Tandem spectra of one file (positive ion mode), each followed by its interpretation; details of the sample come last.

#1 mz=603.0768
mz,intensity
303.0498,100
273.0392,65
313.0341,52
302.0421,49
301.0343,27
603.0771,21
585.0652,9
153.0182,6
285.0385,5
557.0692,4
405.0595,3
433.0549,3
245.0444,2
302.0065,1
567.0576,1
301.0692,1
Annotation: Ion formula C30H19O14+; adduct and structure open. Likely class: Flavonoids. tR 410 s.
Peaks: 153.0182: C7H5O4+; 273.0392: C14H9O6+; 285.0385: C15H9O6+; 301.0343: C15H9O7+; 302.0421: C15H10O7+•; 303.0498: C15H11O7+; 313.0341: C16H9O7+; 585.0652: C30H17O13+ (loss of H2O); 603.0771: precursor

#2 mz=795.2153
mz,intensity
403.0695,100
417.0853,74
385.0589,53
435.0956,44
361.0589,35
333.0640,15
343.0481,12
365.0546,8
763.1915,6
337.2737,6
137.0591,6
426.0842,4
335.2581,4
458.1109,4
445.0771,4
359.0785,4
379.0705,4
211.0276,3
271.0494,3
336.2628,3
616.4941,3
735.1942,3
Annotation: Unknown. tR 411 s.

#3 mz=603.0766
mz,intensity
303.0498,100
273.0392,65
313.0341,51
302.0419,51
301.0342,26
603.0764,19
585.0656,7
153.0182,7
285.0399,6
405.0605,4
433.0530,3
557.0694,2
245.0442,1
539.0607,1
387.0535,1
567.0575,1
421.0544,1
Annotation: Ion formula C30H19O14+; adduct and structure open. tR 411 s.
Peaks: 153.0182: C7H5O4+; 273.0392: C14H9O6+; 285.0399: C15H9O6+; 301.0342: C15H9O7+; 302.0419: C15H10O7+•; 303.0498: C15H11O7+; 313.0341: C16H9O7+; 585.0656: C30H17O13+ (loss of H2O); 603.0764: precursor

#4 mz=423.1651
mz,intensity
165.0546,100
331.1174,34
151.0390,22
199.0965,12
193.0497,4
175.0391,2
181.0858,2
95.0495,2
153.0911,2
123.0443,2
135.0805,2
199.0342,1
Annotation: Ion formula C21H27O9+; adduct and structure open. Likely class: Prenol lipids. tR 406 s.
Peaks: 151.0390: C8H7O3+; 165.0546: C9H9O3+; 193.0497: C10H9O4+; 199.0965: C10H15O4+; 331.1174: C18H19O6+ (loss of C3H8O3)

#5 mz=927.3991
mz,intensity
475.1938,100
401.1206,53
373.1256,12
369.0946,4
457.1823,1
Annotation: Unknown. tR 408 s.

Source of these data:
Organism or sample type: Olea europaea
Instrument: Orbitrap Fusion
Sample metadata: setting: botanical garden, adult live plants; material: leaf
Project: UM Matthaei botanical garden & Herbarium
Keywords: Plant peptides
